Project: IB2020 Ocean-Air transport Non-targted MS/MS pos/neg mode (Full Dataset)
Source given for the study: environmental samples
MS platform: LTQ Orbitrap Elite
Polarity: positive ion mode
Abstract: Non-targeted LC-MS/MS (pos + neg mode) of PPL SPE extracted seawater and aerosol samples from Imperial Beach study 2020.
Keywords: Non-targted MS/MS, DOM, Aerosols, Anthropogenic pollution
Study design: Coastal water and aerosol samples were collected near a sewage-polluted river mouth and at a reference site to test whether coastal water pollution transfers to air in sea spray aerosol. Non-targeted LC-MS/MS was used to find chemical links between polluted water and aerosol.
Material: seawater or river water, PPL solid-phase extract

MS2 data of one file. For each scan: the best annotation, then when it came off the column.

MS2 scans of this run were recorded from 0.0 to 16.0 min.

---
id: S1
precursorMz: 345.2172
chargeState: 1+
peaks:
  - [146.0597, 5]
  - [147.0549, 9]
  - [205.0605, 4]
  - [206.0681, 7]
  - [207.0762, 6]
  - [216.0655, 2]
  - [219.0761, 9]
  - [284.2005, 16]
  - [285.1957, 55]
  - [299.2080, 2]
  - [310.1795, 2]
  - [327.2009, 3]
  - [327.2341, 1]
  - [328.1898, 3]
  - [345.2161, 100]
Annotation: C20H29N2O3+; most likely C20H28N2O3 as [M+H]+. No structure assigned. tR 7.9 min.
Peaks:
m/z 146.0597 C9H8NO+
m/z 147.0549 C8H7N2O+
m/z 205.0605 C10H9N2O3+
m/z 206.0681 C10H10N2O3+•
m/z 207.0762 C10H11N2O3+
m/z 219.0761 C11H11N2O3+
m/z 284.2005 C19H26NO+ (loss of CH3NO2)
m/z 285.1957 C18H25N2O+ (loss of C2H4O2)
m/z 328.1898 C20H26NO3+ (loss of NH3)
m/z 345.2161 precursor

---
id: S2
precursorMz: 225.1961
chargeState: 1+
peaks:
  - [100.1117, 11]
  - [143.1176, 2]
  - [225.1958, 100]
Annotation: Dicyclohexylurea, O=C(NC1CCCCC1)NC1CCCCC1; C13H24N2O, [M+H]+. No standard was run. Class: Organic carbonic acids and derivatives. tR 7.5 min.
Candidates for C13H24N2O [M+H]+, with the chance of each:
Dicyclohexylurea, O=C(NC1CCCCC1)NC1CCCCC1 (0.94)
none of these (0.06)
Peaks:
m/z 100.1117 C6H14N+
m/z 143.1176 C7H15N2O+ (loss of C6H10)
m/z 225.1958 precursor

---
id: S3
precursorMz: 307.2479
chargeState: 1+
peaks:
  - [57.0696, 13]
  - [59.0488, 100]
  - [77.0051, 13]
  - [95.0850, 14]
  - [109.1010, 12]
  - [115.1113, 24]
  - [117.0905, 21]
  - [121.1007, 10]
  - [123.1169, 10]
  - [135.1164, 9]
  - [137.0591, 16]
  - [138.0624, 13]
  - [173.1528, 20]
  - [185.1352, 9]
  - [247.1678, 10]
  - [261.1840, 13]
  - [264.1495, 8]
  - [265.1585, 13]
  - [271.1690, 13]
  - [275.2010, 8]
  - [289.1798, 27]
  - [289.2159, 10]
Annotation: The ion is C16H35O5+. tR 8.2 min.
Candidates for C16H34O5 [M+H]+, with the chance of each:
3-[3-[3-(3-butoxypropoxy)propoxy]propoxy]propan-1-ol, CCCCOCCCOCCCOCCCOCCCO (0.38)
2-[2-[2-(2-butoxypropoxy)propoxy]propoxy]propan-1-ol, CCCCOC(C)COC(C)COC(C)COC(C)CO (0.13)
2-[2-[2-(2-butan-2-yloxypropoxy)propoxy]propoxy]propan-1-ol, CCC(C)OC(C)COC(C)COC(C)COC(C)CO (0.04)
none of these (0.45)
Peaks:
m/z 57.0696 C4H9+
m/z 59.0488 C3H7O+
m/z 95.0850 C7H11+
m/z 109.1010 C8H13+
m/z 115.1113 C7H15O+
m/z 117.0905 C6H13O2+
m/z 121.1007 C9H13+
m/z 123.1169 C9H15+
m/z 135.1164 C10H15+
m/z 173.1528 C10H21O2+

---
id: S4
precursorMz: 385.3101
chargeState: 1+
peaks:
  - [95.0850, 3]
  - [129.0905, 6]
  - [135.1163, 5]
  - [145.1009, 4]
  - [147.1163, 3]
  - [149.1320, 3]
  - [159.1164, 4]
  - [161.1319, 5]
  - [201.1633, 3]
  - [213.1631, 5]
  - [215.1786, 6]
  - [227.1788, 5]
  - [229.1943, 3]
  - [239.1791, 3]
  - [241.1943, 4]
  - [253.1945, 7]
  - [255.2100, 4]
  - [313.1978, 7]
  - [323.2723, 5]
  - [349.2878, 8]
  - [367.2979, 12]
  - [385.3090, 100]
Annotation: The ion is C26H41O2+. tR 7.5 min.
Peaks:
m/z 95.0850 C7H11+
m/z 129.0905 C7H13O2+
m/z 135.1163 C10H15+
m/z 145.1009 C11H13+
m/z 147.1163 C11H15+
m/z 149.1320 C11H17+
m/z 159.1164 C12H15+
m/z 161.1319 C12H17+
m/z 201.1633 C15H21+
m/z 213.1631 C16H21+
m/z 215.1786 C16H23+
m/z 227.1788 C17H23+
m/z 229.1943 C17H25+
m/z 239.1791 C18H23+
m/z 241.1943 C18H25+
m/z 253.1945 C19H25+
m/z 255.2100 C19H27+
m/z 323.2723 C24H35+ (loss of C2H6O2)
m/z 349.2878 C26H37+ (loss of 2 H2O)
m/z 367.2979 C26H39O+ (loss of H2O)
m/z 385.3090 precursor

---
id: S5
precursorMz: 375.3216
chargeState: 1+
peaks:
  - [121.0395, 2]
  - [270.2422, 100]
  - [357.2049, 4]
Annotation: The ion is C20H43N2O4+. tR 7.5 min.
Peaks:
m/z 270.2422 C16H32NO2+

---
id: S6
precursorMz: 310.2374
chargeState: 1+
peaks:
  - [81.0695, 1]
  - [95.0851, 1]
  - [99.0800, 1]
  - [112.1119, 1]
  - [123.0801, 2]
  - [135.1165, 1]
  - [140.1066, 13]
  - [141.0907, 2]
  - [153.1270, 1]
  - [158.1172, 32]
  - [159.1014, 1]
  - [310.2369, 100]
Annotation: The ion is C18H32NO3+. tR 7.9 min.
Peaks:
m/z 99.0800 C6H11O+
m/z 123.0801 C8H11O+
m/z 140.1066 C8H14NO+
m/z 141.0907 C8H13O2+
m/z 158.1172 C8H16NO2+
m/z 310.2369 precursor

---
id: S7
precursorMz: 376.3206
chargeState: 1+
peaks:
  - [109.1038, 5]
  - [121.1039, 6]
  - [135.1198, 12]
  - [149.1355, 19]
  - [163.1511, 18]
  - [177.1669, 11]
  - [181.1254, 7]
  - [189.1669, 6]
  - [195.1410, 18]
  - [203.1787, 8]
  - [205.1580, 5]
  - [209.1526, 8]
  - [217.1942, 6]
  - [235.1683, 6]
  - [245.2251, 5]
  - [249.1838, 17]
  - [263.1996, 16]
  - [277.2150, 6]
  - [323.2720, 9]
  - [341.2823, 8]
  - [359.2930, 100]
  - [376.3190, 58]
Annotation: The ion is C24H42NO2+. Class: Steroids and steroid derivatives. tR 7.8 min.
Peaks:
m/z 203.1787 C15H23+
m/z 205.1580 C14H21O+
m/z 209.1526 C13H21O2+
m/z 217.1942 C16H25+
m/z 235.1683 C15H23O2+
m/z 245.2251 C18H29+
m/z 249.1838 C16H25O2+
m/z 263.1996 C17H27O2+
m/z 277.2150 C18H29O2+ (loss of C6H13N)
m/z 323.2720 C24H35+ (loss of 2 H2O + NH3)
m/z 341.2823 C24H37O+ (loss of H2O + NH3)
m/z 359.2930 C24H39O2+ (loss of NH3)
m/z 376.3190 precursor

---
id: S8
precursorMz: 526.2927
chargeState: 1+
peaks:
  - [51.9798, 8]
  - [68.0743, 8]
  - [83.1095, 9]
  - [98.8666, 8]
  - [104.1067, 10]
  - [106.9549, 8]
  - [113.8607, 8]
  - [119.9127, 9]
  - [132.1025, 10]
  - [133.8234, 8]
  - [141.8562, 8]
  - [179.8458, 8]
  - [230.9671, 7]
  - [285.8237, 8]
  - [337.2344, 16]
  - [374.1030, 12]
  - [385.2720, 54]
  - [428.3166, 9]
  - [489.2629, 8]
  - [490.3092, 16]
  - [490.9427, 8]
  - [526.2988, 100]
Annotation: [M+H]+ of LPE 22:6, C27H44NO7P (rule-based lipid annotation). tR 8.9 min.
Peaks:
m/z 230.9671 C7H4O7P+
m/z 385.2720 C25H37O3+
m/z 489.2629 C27H40NO5P+•

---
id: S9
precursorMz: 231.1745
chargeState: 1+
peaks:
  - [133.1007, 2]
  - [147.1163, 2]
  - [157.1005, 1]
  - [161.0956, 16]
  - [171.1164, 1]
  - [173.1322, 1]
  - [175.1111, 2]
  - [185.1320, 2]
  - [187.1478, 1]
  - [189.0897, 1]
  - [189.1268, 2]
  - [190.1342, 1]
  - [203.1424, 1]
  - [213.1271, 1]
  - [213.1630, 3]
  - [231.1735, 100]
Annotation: The ion is C16H23O+. tR 8.0 min.
Peaks:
m/z 133.1007 C10H13+ (loss of C6H10O)
m/z 147.1163 C11H15+ (loss of C5H8O)
m/z 157.1005 C12H13+ (loss of C4H10O)
m/z 161.0956 C11H13O+ (loss of C5H10)
m/z 171.1164 C13H15+ (loss of C3H8O)
m/z 173.1322 C13H17+ (loss of C3H6O)
m/z 175.1111 C12H15O+ (loss of C4H8)
m/z 185.1320 C14H17+ (loss of C2H6O)
m/z 187.1478 C14H19+ (loss of C2H4O)
m/z 189.1268 C13H17O+ (loss of C3H6)
m/z 203.1424 C14H19O+ (loss of C2H4)
m/z 213.1630 C16H21+ (loss of H2O)
m/z 231.1735 precursor

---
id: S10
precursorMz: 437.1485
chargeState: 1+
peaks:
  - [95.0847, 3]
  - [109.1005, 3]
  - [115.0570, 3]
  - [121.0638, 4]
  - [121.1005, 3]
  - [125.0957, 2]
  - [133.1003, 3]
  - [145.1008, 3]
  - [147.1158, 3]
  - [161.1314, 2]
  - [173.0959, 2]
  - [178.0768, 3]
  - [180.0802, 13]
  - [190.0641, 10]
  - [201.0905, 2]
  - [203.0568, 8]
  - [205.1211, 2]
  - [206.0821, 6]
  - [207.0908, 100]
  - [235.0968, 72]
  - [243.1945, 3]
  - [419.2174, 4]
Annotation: Tentative: Losartan carboxylic acid (C22H21ClN6O2, [M+H]+), CCCCc1nc(Cl)c(C(=O)O)n1Cc1ccc(-c2ccccc2-c2nn[nH]n2)cc1, or a close isomer. tR 7.6 min.
Peaks:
m/z 180.0802 C13H10N+
m/z 190.0641 C14H8N+
m/z 203.0568 C8H12ClN2O2+
m/z 207.0908 C14H11N2+
m/z 235.0968 C14H11N4+

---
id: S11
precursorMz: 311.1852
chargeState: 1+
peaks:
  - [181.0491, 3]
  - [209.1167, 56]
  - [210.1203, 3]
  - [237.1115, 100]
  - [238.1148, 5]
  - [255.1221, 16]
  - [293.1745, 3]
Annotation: Best ion formula, uncertain: C17H27O5+. tR 8.1 min.
Peaks:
m/z 209.1167 C12H17O3+
m/z 237.1115 C13H17O4+ (loss of C4H10O)
m/z 255.1221 C13H19O5+ (loss of C4H8)

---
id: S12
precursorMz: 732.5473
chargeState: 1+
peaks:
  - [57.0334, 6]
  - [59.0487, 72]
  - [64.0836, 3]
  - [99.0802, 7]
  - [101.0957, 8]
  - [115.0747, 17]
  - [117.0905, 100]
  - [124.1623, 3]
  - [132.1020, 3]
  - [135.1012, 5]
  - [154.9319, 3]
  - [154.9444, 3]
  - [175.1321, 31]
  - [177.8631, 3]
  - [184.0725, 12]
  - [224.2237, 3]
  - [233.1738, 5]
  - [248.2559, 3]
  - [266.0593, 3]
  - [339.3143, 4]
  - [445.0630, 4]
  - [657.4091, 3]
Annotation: PPG (12), CC(O)COC(C)COC(C)COC(C)COC(C)COC(C)COC(C)COC(C)COC(C)COC(C)COC(C)COC(C)CO; C36H74O13, [M+NH4]+. No standard was run. Class: Organooxygen compounds. tR 9.0 min.
Candidates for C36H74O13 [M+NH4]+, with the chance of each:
PPG (12), CC(O)COC(C)COC(C)COC(C)COC(C)COC(C)COC(C)COC(C)COC(C)COC(C)COC(C)COC(C)CO (0.92)
none of these (0.08)
Peaks:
m/z 57.0334 C3H5O+
m/z 59.0487 C3H7O+
m/z 99.0802 C6H11O+
m/z 101.0957 C6H13O+
m/z 115.0747 C6H11O2+
m/z 117.0905 C6H13O2+
m/z 135.1012 C6H15O3+
m/z 175.1321 C9H19O3+
m/z 184.0725 C9H12O4+•
m/z 233.1738 C12H25O4+

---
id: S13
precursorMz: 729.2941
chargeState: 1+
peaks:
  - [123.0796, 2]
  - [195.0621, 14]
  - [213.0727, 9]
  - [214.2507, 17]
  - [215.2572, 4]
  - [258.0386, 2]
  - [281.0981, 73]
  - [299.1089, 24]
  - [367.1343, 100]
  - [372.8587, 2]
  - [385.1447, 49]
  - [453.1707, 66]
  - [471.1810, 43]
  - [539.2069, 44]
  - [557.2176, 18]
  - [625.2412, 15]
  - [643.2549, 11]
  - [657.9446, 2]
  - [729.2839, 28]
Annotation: C32H50NaO17+; most likely C32H50O17 as [M+Na]+. No structure assigned. Class: Carboxylic acids and derivatives. tR 8.2 min.
Candidates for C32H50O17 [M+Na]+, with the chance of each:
CC(O)CC(=O)OC(C)CC(=O)OC(C)CC(=O)OC(C)CC(=O)OC(C)CC(=O)OC(C)CC(=O)OC(C)CC(=O)OC(C)CC(=O)O (in silico) (0.23)
none of these (0.77)
Peaks:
m/z 195.0621 C8H12NaO4+
m/z 213.0727 C8H14NaO5+
m/z 281.0981 C12H18NaO6+
m/z 299.1089 C12H20NaO7+
m/z 367.1343 C16H24NaO8+
m/z 385.1447 C16H26NaO9+
m/z 453.1707 C20H30NaO10+
m/z 471.1810 C20H32NaO11+
m/z 539.2069 C24H36NaO12+
m/z 557.2176 C24H38NaO13+
m/z 643.2549 C28H44NaO15+ (loss of C4H6O2)
m/z 729.2839 precursor

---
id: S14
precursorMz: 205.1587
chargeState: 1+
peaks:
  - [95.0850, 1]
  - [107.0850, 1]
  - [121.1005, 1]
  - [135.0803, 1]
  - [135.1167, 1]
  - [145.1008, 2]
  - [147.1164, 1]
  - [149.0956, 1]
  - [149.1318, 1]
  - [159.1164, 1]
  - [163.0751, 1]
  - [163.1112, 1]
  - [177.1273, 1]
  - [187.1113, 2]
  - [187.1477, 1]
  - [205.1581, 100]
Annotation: The ion is C14H21O+. tR 8.7 min.
Peaks:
m/z 95.0850 C7H11+
m/z 107.0850 C8H11+ (loss of C6H10O)
m/z 121.1005 C9H13+ (loss of C5H8O)
m/z 135.0803 C9H11O+ (loss of C5H10)
m/z 135.1167 C10H15+ (loss of C4H6O)
m/z 145.1008 C11H13+ (loss of C3H8O)
m/z 147.1164 C11H15+ (loss of C3H6O)
m/z 149.0956 C10H13O+ (loss of C4H8)
m/z 149.1318 C11H17+ (loss of C3H4O)
m/z 159.1164 C12H15+ (loss of C2H6O)
m/z 163.1112 C11H15O+ (loss of C3H6)
m/z 177.1273 C12H17O+ (loss of C2H4)
m/z 187.1477 C14H19+ (loss of H2O)
m/z 205.1581 precursor

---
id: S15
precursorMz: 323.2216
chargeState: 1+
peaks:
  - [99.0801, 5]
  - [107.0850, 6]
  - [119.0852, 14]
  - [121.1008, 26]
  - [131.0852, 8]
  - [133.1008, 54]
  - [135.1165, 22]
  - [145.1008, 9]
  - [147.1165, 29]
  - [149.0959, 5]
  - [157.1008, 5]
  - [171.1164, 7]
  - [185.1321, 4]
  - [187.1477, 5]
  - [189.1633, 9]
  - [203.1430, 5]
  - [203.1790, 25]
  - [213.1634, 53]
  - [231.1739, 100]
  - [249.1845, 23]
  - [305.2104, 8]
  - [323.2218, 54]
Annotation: The ion is C19H31O4+. tR 8.1 min.
Peaks:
m/z 99.0801 C6H11O+
m/z 107.0850 C8H11+
m/z 119.0852 C9H11+
m/z 121.1008 C9H13+
m/z 131.0852 C10H11+
m/z 133.1008 C10H13+
m/z 135.1165 C10H15+
m/z 145.1008 C11H13+
m/z 147.1165 C11H15+
m/z 149.0959 C10H13O+
m/z 157.1008 C12H13+
m/z 171.1164 C13H15+
m/z 187.1477 C14H19+
m/z 189.1633 C14H21+
m/z 203.1430 C14H19O+
m/z 203.1790 C15H23+
m/z 213.1634 C16H21+
m/z 231.1739 C16H23O+ (loss of C3H8O3)
m/z 249.1845 C16H25O2+ (loss of C3H6O2)
m/z 305.2104 C19H29O3+ (loss of H2O)
m/z 323.2218 precursor

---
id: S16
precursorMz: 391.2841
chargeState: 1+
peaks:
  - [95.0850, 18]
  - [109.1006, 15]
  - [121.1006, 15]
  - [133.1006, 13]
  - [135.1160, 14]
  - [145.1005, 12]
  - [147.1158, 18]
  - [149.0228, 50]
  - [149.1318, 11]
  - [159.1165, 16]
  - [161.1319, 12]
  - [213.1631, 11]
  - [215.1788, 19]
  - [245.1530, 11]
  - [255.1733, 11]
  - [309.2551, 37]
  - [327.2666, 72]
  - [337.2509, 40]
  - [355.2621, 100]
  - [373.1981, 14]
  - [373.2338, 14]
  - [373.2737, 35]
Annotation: The ion is C24H39O4+. tR 8.1 min.
Peaks:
m/z 95.0850 C7H11+
m/z 109.1006 C8H13+
m/z 121.1006 C9H13+
m/z 133.1006 C10H13+
m/z 135.1160 C10H15+
m/z 145.1005 C11H13+
m/z 147.1158 C11H15+
m/z 149.0228 C8H5O3+
m/z 149.1318 C11H17+
m/z 159.1165 C12H15+
m/z 161.1319 C12H17+
m/z 213.1631 C16H21+
m/z 215.1788 C16H23+
m/z 245.1530 C16H21O2+
m/z 327.2666 C23H35O+ (loss of CH2O2 + H2O)
m/z 337.2509 C24H33O+ (loss of 3 H2O)
m/z 355.2621 C24H35O2+ (loss of 2 H2O)

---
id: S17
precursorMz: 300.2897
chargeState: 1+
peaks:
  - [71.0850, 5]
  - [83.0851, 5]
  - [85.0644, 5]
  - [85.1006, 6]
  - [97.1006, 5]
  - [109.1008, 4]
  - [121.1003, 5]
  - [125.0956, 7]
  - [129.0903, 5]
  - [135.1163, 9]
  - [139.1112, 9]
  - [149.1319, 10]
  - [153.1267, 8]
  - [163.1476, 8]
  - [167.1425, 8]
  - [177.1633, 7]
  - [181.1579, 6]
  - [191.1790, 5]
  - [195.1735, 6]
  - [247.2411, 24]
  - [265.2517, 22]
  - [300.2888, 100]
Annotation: The ion is C18H38NO2+. Class: Fatty Acyls. tR 7.9 min.
Peaks:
m/z 71.0850 C5H11+
m/z 83.0851 C6H11+
m/z 85.0644 C5H9O+
m/z 85.1006 C6H13+
m/z 97.1006 C7H13+
m/z 109.1008 C8H13+
m/z 121.1003 C9H13+
m/z 125.0956 C8H13O+
m/z 129.0903 C7H13O2+
m/z 135.1163 C10H15+
m/z 139.1112 C9H15O+
m/z 149.1319 C11H17+
m/z 153.1267 C10H17O+
m/z 163.1476 C12H19+
m/z 247.2411 C18H31+ (loss of 2 H2O + NH3)
m/z 265.2517 C18H33O+ (loss of H2O + NH3)
m/z 300.2888 precursor

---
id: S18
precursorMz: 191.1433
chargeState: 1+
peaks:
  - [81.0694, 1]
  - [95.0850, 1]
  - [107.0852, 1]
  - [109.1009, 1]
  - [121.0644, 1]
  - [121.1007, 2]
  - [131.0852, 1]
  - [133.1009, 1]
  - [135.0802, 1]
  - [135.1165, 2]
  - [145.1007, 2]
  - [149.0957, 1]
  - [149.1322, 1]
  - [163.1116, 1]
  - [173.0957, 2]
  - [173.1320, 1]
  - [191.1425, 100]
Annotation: The ion is C13H19O+. tR 8.1 min.
Peaks:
m/z 81.0694 C6H9+
m/z 95.0850 C7H11+ (loss of C6H8O)
m/z 107.0852 C8H11+ (loss of C5H8O)
m/z 109.1009 C8H13+ (loss of C5H6O)
m/z 121.0644 C8H9O+ (loss of C5H10)
m/z 121.1007 C9H13+ (loss of C4H6O)
m/z 131.0852 C10H11+ (loss of C3H8O)
m/z 133.1009 C10H13+ (loss of C3H6O)
m/z 135.0802 C9H11O+ (loss of C4H8)
m/z 135.1165 C10H15+ (loss of C3H4O)
m/z 145.1007 C11H13+ (loss of C2H6O)
m/z 149.0957 C10H13O+ (loss of C3H6)
m/z 149.1322 C11H17+ (loss of C2H2O)
m/z 163.1116 C11H15O+ (loss of C2H4)
m/z 173.1320 C13H17+ (loss of H2O)
m/z 191.1425 precursor

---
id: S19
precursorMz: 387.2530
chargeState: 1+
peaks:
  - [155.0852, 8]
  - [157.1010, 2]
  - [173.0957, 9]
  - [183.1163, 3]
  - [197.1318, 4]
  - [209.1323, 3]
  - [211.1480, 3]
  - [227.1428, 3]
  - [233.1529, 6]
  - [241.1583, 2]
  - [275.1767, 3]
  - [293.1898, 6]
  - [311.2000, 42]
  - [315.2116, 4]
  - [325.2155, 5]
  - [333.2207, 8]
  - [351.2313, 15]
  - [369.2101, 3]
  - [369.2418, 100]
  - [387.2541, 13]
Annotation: C24H35O4+; most likely C24H34O4 as [M+H]+. No structure assigned. Class: Steroids and steroid derivatives. tR 7.9 min.
Candidates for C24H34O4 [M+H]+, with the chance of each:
12alpha-hydroxy-3-oxochola-4,6-dien-24-oate, CC(CCC(=O)O)C1CCC2C3C=CC4=CC(=O)CCC4(C)C3CC(O)C12C (0.37)
none of these (0.63)
Peaks:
m/z 155.0852 C12H11+
m/z 173.0957 C12H13O+
m/z 233.1529 C15H21O2+
m/z 293.1898 C21H25O+ (loss of C3H10O3)
m/z 311.2000 C21H27O2+ (loss of C3H8O2)
m/z 325.2155 C22H29O2+ (loss of C2H6O2)
m/z 333.2207 C24H29O+ (loss of 3 H2O)
m/z 351.2313 C24H31O2+ (loss of 2 H2O)
m/z 369.2418 C24H33O3+ (loss of H2O)
m/z 387.2541 precursor

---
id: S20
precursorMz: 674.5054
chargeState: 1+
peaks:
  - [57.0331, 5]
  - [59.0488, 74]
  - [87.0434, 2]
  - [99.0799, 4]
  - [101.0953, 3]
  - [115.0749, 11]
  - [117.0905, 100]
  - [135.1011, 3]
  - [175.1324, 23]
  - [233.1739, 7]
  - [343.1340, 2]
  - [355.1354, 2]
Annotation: PPG (11), CC(O)COC(C)COC(C)COC(C)COC(C)COC(C)COC(C)COC(C)COC(C)COC(C)COC(C)CO; C33H68O12, [M+NH4]+. No standard was run. Class: Organooxygen compounds. tR 8.7 min.
Candidates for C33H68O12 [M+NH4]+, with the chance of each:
PPG (11), CC(O)COC(C)COC(C)COC(C)COC(C)COC(C)COC(C)COC(C)COC(C)COC(C)COC(C)CO (0.92)
none of these (0.08)
Peaks:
m/z 57.0331 C3H5O+
m/z 59.0488 C3H7O+
m/z 99.0799 C6H11O+
m/z 115.0749 C6H11O2+
m/z 117.0905 C6H13O2+
m/z 175.1324 C9H19O3+
m/z 233.1739 C12H25O4+

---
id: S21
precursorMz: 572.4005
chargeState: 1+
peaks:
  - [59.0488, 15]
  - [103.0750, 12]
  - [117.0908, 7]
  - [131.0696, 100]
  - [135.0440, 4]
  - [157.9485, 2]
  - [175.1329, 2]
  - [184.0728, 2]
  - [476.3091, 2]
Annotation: C27H58NO11+; most likely C27H54O11 as [M+NH4]+. No structure assigned. tR 7.8 min.
Candidates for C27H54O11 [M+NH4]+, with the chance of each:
CC(O)COC(C)COC(C)COC(C)COC(C)COC(C)COC(C)COC(C)COC(C)C(=O)O (in silico) (0.10)
CC(O)COC(C)COC(C)COC(C)C(=O)OC(C)COC(C)COC(C)COC(C)COC(C)CO (0.08)
CC(O)COC(C)COC(C)COC(C)COC(C)COC(C)COC(C)COC(C)COCCC(=O)O (0.07)
none of these (0.75)
Peaks:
m/z 59.0488 C3H7O+
m/z 103.0750 C5H11O2+
m/z 117.0908 C6H13O2+
m/z 131.0696 C6H11O3+

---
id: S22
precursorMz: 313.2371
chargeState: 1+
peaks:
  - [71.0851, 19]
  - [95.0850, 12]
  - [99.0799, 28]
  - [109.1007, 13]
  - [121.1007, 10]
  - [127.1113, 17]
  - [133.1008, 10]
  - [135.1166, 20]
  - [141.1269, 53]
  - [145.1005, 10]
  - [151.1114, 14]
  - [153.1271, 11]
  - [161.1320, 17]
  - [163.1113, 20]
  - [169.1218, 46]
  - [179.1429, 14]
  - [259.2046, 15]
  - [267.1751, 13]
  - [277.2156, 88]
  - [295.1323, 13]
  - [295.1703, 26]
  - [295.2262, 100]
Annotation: The ion is C18H33O4+. tR 7.4 min.
Peaks:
m/z 71.0851 C5H11+
m/z 95.0850 C7H11+
m/z 99.0799 C6H11O+
m/z 109.1007 C8H13+
m/z 121.1007 C9H13+
m/z 127.1113 C8H15O+
m/z 133.1008 C10H13+
m/z 135.1166 C10H15+
m/z 141.1269 C9H17O+
m/z 145.1005 C11H13+
m/z 151.1114 C10H15O+
m/z 153.1271 C10H17O+
m/z 161.1320 C12H17+
m/z 163.1113 C11H15O+
m/z 169.1218 C10H17O2+
m/z 179.1429 C12H19O+
m/z 259.2046 C18H27O+ (loss of 3 H2O)
m/z 277.2156 C18H29O2+ (loss of 2 H2O)
m/z 295.2262 C18H31O3+ (loss of H2O)

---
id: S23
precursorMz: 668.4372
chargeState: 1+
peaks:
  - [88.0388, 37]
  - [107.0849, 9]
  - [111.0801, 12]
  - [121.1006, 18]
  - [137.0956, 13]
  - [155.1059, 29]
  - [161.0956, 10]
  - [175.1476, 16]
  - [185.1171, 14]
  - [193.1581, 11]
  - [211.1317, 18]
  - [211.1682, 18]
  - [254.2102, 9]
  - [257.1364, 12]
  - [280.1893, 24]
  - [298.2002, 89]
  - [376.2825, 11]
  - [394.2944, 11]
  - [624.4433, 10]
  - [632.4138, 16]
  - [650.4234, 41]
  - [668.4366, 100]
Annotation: The ion is C36H62NO10+. tR 7.5 min.
Peaks:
m/z 88.0388 C3H6NO2+
m/z 107.0849 C8H11+
m/z 111.0801 C7H11O+
m/z 121.1006 C9H13+
m/z 137.0956 C9H13O+
m/z 155.1059 C9H15O2+
m/z 161.0956 C11H13O+
m/z 175.1476 C13H19+
m/z 185.1171 C10H17O3+
m/z 193.1581 C13H21O+
m/z 211.1317 C12H19O3+
m/z 211.1682 C13H23O2+
m/z 254.2102 C15H28NO2+
m/z 280.1893 C16H26NO3+
m/z 298.2002 C16H28NO4+
m/z 376.2825 C23H38NO3+
m/z 394.2944 C23H40NO4+
m/z 624.4433 C35H62NO8+ (loss of CO2)
m/z 632.4138 C36H58NO8+ (loss of 2 H2O)
m/z 650.4234 C36H60NO9+ (loss of H2O)
m/z 668.4366 precursor
